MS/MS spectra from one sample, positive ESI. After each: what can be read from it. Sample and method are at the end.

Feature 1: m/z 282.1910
55.0186 7 C3H3O+
55.0552 3
57.0344 100 C3H5O+
57.0707 10 C4H9+
59.0500 50 C3H7O+
67.0549 3
69.0708 14 C5H9+
71.0862 4 C5H11+
73.0291 14 C3H5O2+
75.0448 97 C3H7O2+
81.0704 8 C6H9+
83.0862 13 C6H11+ loss of C6H17NO6
85.0653 3
86.0969 14
89.0603 19 C4H9O2+ loss of C8H19NO4
95.0494 3
95.0860 9 C7H11+ loss of C5H17NO6
97.0654 11 C6H9O+ loss of C6H19NO5
97.1016 14 C7H13+ loss of C5H15NO6
100.0763 4
101.0603 4
107.0860 4
109.1014 7 C8H13+ loss of C4H15NO6
111.0808 4
113.0600 49 C6H9O2+ loss of C6H19NO4
114.0631 13
115.0756 51 C6H11O2+ loss of C6H17NO4
116.1071 3
121.1015 4
125.0961 3
131.0703 55 C6H11O3+ loss of C6H17NO3
133.0859 3
135.1166 3
189.1122 20 C9H17O4+ loss of C3H11NO2
207.0652 3
223.1117 4
ID: Likely formula C12H24O6 ([M+NH4]+, ion C12H28NO6+). RT 157 s.

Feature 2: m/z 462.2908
57.0344 11 C3H5O+
59.0500 3
87.0445 6 C4H7O2+
89.0602 100 C4H9O2+
90.0634 3
91.0580 3
101.0601 20 C5H9O2+
107.0707 3
133.0859 60 C6H13O3+
134.0894 3
145.0858 22 C7H13O3+
151.0959 3
167.0552 3
177.1115 4
359.0285 4
ID: Likely formula C19H40O11 ([M+NH4]+, ion C19H44NO11+). Likely class: Glycerolipids. RT 159 s.
Candidates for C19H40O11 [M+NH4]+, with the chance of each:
OCCOCCOCCOCCOCC(O)COCCOCCOCCOCCO (in silico) (0.06)
OCCOCCOCCOCCOCCOCC(O)COCCOCCOCCO (in silico) (0.05)
not listed (0.89)

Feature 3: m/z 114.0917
53.0397 3
55.0552 7 C4H7+ loss of C2H5NO
57.0344 5 C3H5O+ loss of C3H7N
58.0661 1 C3H8N+ loss of C3H4O
67.0548 1 C5H7+ loss of CH5NO
68.0503 1 C4H6N+ loss of C2H6O
69.0342 1 C4H5O+ loss of C2H7N
69.0707 11 C5H9+ loss of CH3NO
71.0296 1
71.0498 3 C4H7O+ loss of C2H5N
71.0863 1 C5H11+ loss of HNCO
72.9378 1
75.0448 1
79.0549 5 C6H7+ loss of H2O + NH3
81.0341 2
85.0654 2 C5H9O+ loss of CH3N
86.0607 2 C4H8NO+ loss of C2H4
86.0970 1 C5H12N+ loss of CO
96.0812 4 C6H10N+ loss of H2O
97.0653 3 C6H9O+ loss of NH3
97.1016 2
114.0916 100 C6H12NO+ precursor
ID: Ion formula C6H12NO+; adduct and structure open. May be an in-source fragment. RT 162 s.

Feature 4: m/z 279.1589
57.0708 12 C4H9+
99.0445 2
113.0599 3
115.0757 6 C6H11O2+ loss of C10H12O2
137.1074 3
147.0439 6 C9H7O2+ loss of C7H16O2
149.0233 100 C8H5O3+ loss of C8H18O
150.0265 9
ID: Likely formula C16H22O4 ([M+H]+, ion C16H23O4+). Likely class: Benzene and substituted derivatives. RT 168 s.
Candidates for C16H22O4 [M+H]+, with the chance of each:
Dibutyl phthalate, CCCCOC(=O)c1ccccc1C(=O)OCCCC (0.30)
Diisobutyl phthalate, CC(C)COC(=O)c1ccccc1C(=O)OCC(C)C (0.11)
not listed (0.59)

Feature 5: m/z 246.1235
56.0503 15 C3H6N+ loss of C10H10N2O2
59.0499 2
83.0610 48 C4H7N2+ loss of C9H9NO2
94.0656 5 C6H8N+ loss of C7H8N2O2
95.0497 6 C6H7O+ loss of C7H9N3O
99.0442 2
104.0498 35 C7H6N+ loss of C6H10N2O2
159.0916 5 C10H11N2+ loss of C3H5NO2
187.0869 5 C11H11N2O+ (piece *c1c(C)n(C)n(-c2ccccc2)c1=O)
204.1131 47 C11H14N3O+ loss of C2H2O
205.1174 5
228.1130 100 C13H14N3O+ loss of H2O
229.1158 17
229.1361 2
246.1228 7 C13H16N3O2+ precursor
ID: C13H15N3O2, seen as [M+H]+. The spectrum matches 4-Acetamidoantipyrine, CC(=O)Nc1c(C)n(C)n(-c2ccccc2)c1=O (MSI level 2). Belongs to Organoheterocyclic compounds / Azoles. RT 169 s.

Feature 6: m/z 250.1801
57.0344 7 C3H5O+ loss of C12H19NO
57.0708 5 C4H9+ loss of C11H15NO2
58.0660 29 C3H8N+ loss of C12H16O2
59.0500 34 C3H7O+ loss of C12H17NO
67.0548 7 C5H7+ loss of C10H17NO2
69.0708 8 C5H9+ loss of C10H15NO2
81.0705 30 C6H9+ loss of C9H15NO2
83.0499 6 C5H7O+ loss of C10H17NO
83.0862 6 C6H11+ loss of C9H13NO2
85.0654 6 C5H9O+ loss of C10H15NO
93.0709 9 C7H9+ loss of C8H15NO2
95.0862 9 C7H11+ loss of C8H13NO2
98.9847 8
107.0495 64 C7H7O+ loss of C8H17NO
107.0859 22 C8H11+ loss of C7H13NO2
121.0649 6 C8H9O+ loss of C7H15NO
121.1005 6 C9H13+ loss of C6H11NO2
130.8337 6
133.0649 100 C9H9O+ loss of C6H15NO
134.0683 7
135.0804 8 C9H11O+ loss of C6H13NO
145.0648 10
145.1009 6 C11H13+ loss of C4H11NO2
159.0793 17
173.0956 7 C12H13O+ loss of C3H11NO
175.1111 6 C12H15O+ loss of C3H9NO
201.1268 81 C14H17O+ loss of CH7NO
202.1307 7
231.1493 13
232.1690 81 C15H22NO+ loss of H2O
233.1735 12
250.1791 40 C15H24NO2+ precursor
ID: Likely formula C15H23NO2 ([M+H]+, ion C15H24NO2+). RT 173 s.
Candidates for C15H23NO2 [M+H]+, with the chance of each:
N,O-Didesvenlafaxine, CNCC(c1ccc(O)cc1)C1(O)CCCCC1 (0.40)
not listed (0.60)

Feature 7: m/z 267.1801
55.0551 2
57.0344 79 C3H5O+
58.0376 2
59.0500 100 C3H7O+
69.0704 3
73.0291 22 C3H5O2+ loss of C9H22O4
75.0447 62 C3H7O2+ loss of C9H20O4
81.0706 2
87.0447 6 C4H7O2+ loss of C8H20O4
89.0602 29 C4H9O2+ loss of C8H18O4
91.0394 2
93.0704 2
95.0861 3
97.0652 8 C6H9O+ loss of C6H18O5
98.9843 3
99.0444 6 C5H7O2+ loss of C7H20O4
99.0808 7 C6H11O+ loss of C6H16O5
100.0758 2
101.0601 3
109.0653 2
113.0601 6 C6H9O2+ loss of C6H18O4
115.0756 15 C6H11O2+ loss of C6H16O4
117.0910 3
131.0705 3
133.0858 22 C6H13O3+ loss of C6H14O3
143.0867 2
149.0964 2
171.0875 17
207.1388 3
209.1162 2
231.1382 3
ID: Likely formula C12H26O6 ([M+H]+, ion C12H27O6+). RT 176 s.
Candidates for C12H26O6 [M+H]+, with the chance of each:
1-[2,3-bis(2-hydroxypropoxy)propoxy]propan-2-ol, CC(O)COCC(COCC(C)O)OCC(C)O (0.09)
3-[2,3-bis(3-hydroxypropoxy)propoxy]propan-1-ol, OCCCOCC(COCCCO)OCCCO (0.06)
not listed (0.85)

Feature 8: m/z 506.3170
57.0344 7 C3H5O+
59.0501 3
87.0446 8 C4H7O2+
89.0603 100 C4H9O2+
90.0635 5
99.0445 2
101.0601 16 C5H9O2+
107.0705 4
133.0860 84 C6H13O3+
134.0893 5
145.0859 19 C7H13O3+
177.1121 5 C8H17O4+
189.1123 3
ID: Likely formula C21H44O12 ([M+NH4]+, ion C21H48NO12+). RT 178 s.
Candidates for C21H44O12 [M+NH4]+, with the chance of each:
OCCOCCOCCOCCOCCOCC(O)COCCOCCOCCOCCO (in silico) (0.06)
OCCOCCOCCOCCOCCOCCOCC(O)COCCOCCOCCO (in silico) (0.06)
not listed (0.88)

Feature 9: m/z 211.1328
71.0498 11 C4H7O+ loss of C8H12O2
72.0450 4
81.0702 3
86.0968 5
88.0762 7
93.0705 10 C7H9+ loss of C5H10O3
94.0656 66
95.0495 26 C6H7O+ loss of C6H12O2
95.0688 4
95.0859 4 C7H11+ loss of C5H8O3
99.0444 100 C5H7O2+ loss of C7H12O
100.0474 9
107.0857 4 C8H11+ loss of C4H8O3
109.0650 15 C7H9O+ loss of C5H10O2
109.1016 4
111.0807 4
119.0605 72
120.0638 5
123.0807 4
133.1011 5 C10H13+ loss of C2H6O3
135.0805 11 C9H11O+ loss of C3H8O2
141.0006 2
151.1117 5 C10H15O+ loss of C2H4O2
153.0912 8 C9H13O2+ loss of C3H6O
169.1223 20 C10H17O2+ loss of C2H2O
195.0908 22
ID: Likely formula C12H18O3 ([M+H]+, ion C12H19O3+). RT 183 s.

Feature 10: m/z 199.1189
57.0708 16 C4H9+ loss of C4H6N4O2
69.0705 3
128.9512 3
143.0563 100 C4H7N4O2+ loss of C4H8
144.0598 3
199.1192 4 C8H15N4O2+ precursor
ID: Likely formula C8H14N4O2 ([M+H]+, ion C8H15N4O2+). RT 186 s.

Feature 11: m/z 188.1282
55.0551 7 C4H7+ loss of C5H11NO3
67.0550 2
69.0707 4
79.0548 6 C6H7+ loss of C3H11NO3
81.0703 2
83.0862 12 C6H11+ loss of C3H7NO3
88.0219 7
93.0704 3
95.0858 6 C7H11+ loss of C2H7NO3
96.0449 7 C5H6NO+ loss of C4H12O2
96.0812 3
97.0651 3
97.1017 12 C7H13+ loss of C2H5NO3
102.0554 10 C4H8NO2+ loss of C5H10O
107.0859 12 C8H11+ loss of CH7NO3
109.1015 3
110.0603 22 C6H8NO+ loss of C3H10O2
110.0967 46 C7H12N+ loss of C2H6O3
111.0807 2
119.9755 3
123.0805 6 C8H11O+ loss of CH7NO2
124.1121 3
125.0961 20 C8H13O+ loss of CH5NO2
135.0804 9 C9H11O+ loss of 2 H2O + NH3
138.0913 100 C8H12NO+ loss of CH6O2
139.0949 7
140.1071 12 C8H14NO+ loss of CH4O2
142.1227 11 C8H16NO+ loss of CH2O2
144.1023 3
152.1065 2
153.0909 11 C9H13O2+ loss of H2O + NH3
155.0336 3
156.1018 42 C8H14NO2+ loss of CH4O
157.1053 9
170.1175 86 C9H16NO2+ loss of H2O
171.1210 10
ID: Likely formula C9H17NO3 ([M+H]+, ion C9H18NO3+). RT 188 s.

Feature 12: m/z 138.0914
55.0551 7 C4H7+ loss of C4H5NO
56.9431 3
56.9657 29
67.0549 10 C5H7+ loss of C3H5NO
69.0342 6 C4H5O+ loss of C4H7N
69.0456 12
69.0705 7 C5H9+ loss of C3H3NO
72.9377 4
79.0548 14 C6H7+ loss of C2H5NO
81.0340 6 C5H5O+ loss of C3H7N
81.0703 11 C6H9+ loss of C2H3NO
83.0497 3
84.0814 3
91.0547 8 C7H7+ loss of CH5NO
92.0499 9 C6H6N+ loss of C2H6O
93.0705 19 C7H9+ loss of CH3NO
94.0656 65 C6H8N+ loss of C2H4O
95.0497 6 C6H7O+ loss of C2H5N
95.0689 3
95.0860 18 C7H11+ loss of HNCO
96.0449 3
97.0652 70 C6H9O+ loss of C2H3N
98.0967 3
109.0526 72 C6H7NO+•
109.1013 3
110.0604 100 C6H8NO+ loss of C2H4
110.0967 8 C7H12N+ loss of CO
111.0445 4
111.0635 6
111.0807 7 C7H11O+ loss of HCN
113.9636 3
120.0445 12
121.0399 21
121.0651 10 C8H9O+ loss of NH3
121.1014 3
138.0913 82 C8H12NO+ precursor
ID: Ion formula C8H12NO+; adduct and structure open. RT 190 s.

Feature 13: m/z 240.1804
59.0500 100 C3H7O+ loss of C7H19NO4
60.0534 3
89.0603 10 C4H9O2+ loss of C6H17NO3
103.0757 85 C5H11O2+ loss of C5H15NO3
104.0788 5
133.0861 3
147.1017 8 C7H15O3+ loss of C3H11NO2
198.1852 10
223.0862 23
ID: Ion formula C10H26NO5+; adduct and structure open. Another ion of the same compound would help confirm this. RT 194 s.

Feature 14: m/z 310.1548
57.0343 1
59.0498 2
69.0703 1
71.0861 6 C5H11+
81.0705 2
87.0444 2
88.0874 5 C3H10N3+
89.0601 12
95.0856 1
99.0442 6 C5H7O2+
99.0806 2
100.1125 7 C6H14N+
107.0857 2
109.1011 2
114.1274 2
119.0604 7 C7H7N2+ loss of C11H13NO2
133.0856 2
134.0600 11 C8H8NO+ loss of C10H12N2O
144.0803 4 C10H10N+ loss of C8H10N2O2
174.0910 5 C11H12NO+ loss of C7H8N2O
181.0754 9 C12H9N2+ loss of C6H11NO2
195.1172 2
199.0753 1
212.1181 50 C13H14N3+ loss of C5H6O2
213.1206 6
222.1042 2
223.0903 2
223.1115 54 C16H15O+ loss of C2H5N3O
231.1600 12
233.1154 1
237.1281 4 C17H17O+ loss of CH3N3O
241.1220 15 C16H17O2+ loss of C2H3N3
292.1439 20 C18H18N3O+ loss of H2O
293.1455 4
293.1889 23
310.1539 100 C18H20N3O2+ precursor
ID: Likely formula C18H19N3O2 ([M+H]+, ion C18H20N3O2+). Likely class: Benzene and substituted derivatives. RT 202 s.
Candidates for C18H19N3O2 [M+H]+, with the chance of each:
CC(=O)CCC(=O)NC(=Nc1ccccc1)Nc1ccccc1 (in silico) (0.16)
not listed (0.84)

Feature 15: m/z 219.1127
91.0547 16 C7H7+ loss of C5H8N2O2
95.0495 3
95.0864 3
132.0804 3
133.1013 3
159.0917 78 C10H11N2+ loss of C2H4O2
159.1171 3
160.0757 100 C10H10NO+ loss of C2H5NO
161.0797 10
161.1311 2
174.0845 2
177.1025 58 C10H13N2O+ loss of C2H2O
178.1053 6
201.1023 29 C12H13N2O+ loss of H2O
202.1036 2
202.1218 2
219.1125 10 C12H15N2O2+ precursor
ID: Likely formula C12H14N2O2 ([M+H]+, ion C12H15N2O2+). Likely class: Indoles and derivatives. RT 205 s.
Candidates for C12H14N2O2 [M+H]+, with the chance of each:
N-Acetylserotonin, CC(=O)NCCc1c[nH]c2ccc(O)cc12 (0.11)
3a-acetoxyl-1,2,3,3a,8,8a-hexahydropyrrolo-[2,3-b]indol, CC(=O)OC12CCNC1Nc1ccccc12 (0.03)
not listed (0.86)

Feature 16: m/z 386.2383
59.0612 4
87.0446 22 C4H7O2+
89.0602 100 C4H9O2+
90.0637 4
100.1124 8
113.0599 31 C6H9O2+
114.0633 3
131.0706 3
133.0860 38 C6H13O3+
177.1119 8 C8H17O4+
ID: Likely formula C16H32O9 ([M+NH4]+, ion C16H36NO9+). RT 205 s.

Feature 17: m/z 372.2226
59.0612 3
73.0291 81 C3H5O2+
74.0324 3
87.0449 3
89.0602 100 C4H9O2+
90.0636 4
100.1124 8
133.0859 57 C6H13O3+
134.0892 3
177.1123 8 C8H17O4+ loss of C7H17NO5
ID: Likely formula C15H30O9 ([M+NH4]+, ion C15H34NO9+). Likely class: Carboxylic acids and derivatives. RT 206 s.
Candidates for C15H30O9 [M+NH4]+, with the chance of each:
O=COCCOCCOCCOCCOCCOCCOCCO (in silico) (0.22)
O=C(O)CCOCCOCCOCCOCCOCCOCCO (0.05)
not listed (0.73)

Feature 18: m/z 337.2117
56.0504 16 C3H6N+
72.0815 30 C4H10N+ (piece *CNC(C)C)
74.0608 14 C3H8NO+
98.0969 32 C6H12N+
100.1125 4
116.1072 100 C6H14NO+ (piece *CC(O)CNC(C)C)
117.1106 6
218.1173 5 C13H16NO2+ loss of C5H13NO2
260.1277 11 C15H18NO3+ loss of C3H11NO
319.2012 15 C18H27N2O3+ loss of H2O
320.2032 3
337.2117 43 C18H29N2O4+ precursor
ID: [M+H]+, C18H28N2O4, C(C)CC(=O)Nc1ccc(OCC(O)CNC(C)C)c(C(C)=O)c1, Acebutolol [level 2]. Belongs to Organooxygen compounds. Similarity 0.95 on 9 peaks. RT 207 s.

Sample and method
Study organism: Water
Study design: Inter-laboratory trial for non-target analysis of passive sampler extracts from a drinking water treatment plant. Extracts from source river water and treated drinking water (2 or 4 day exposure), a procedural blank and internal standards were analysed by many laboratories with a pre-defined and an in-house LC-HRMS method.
Method: in-house method, reversed-phase LC-HRMS
Material: river water passive sampler extract
Keywords: Network
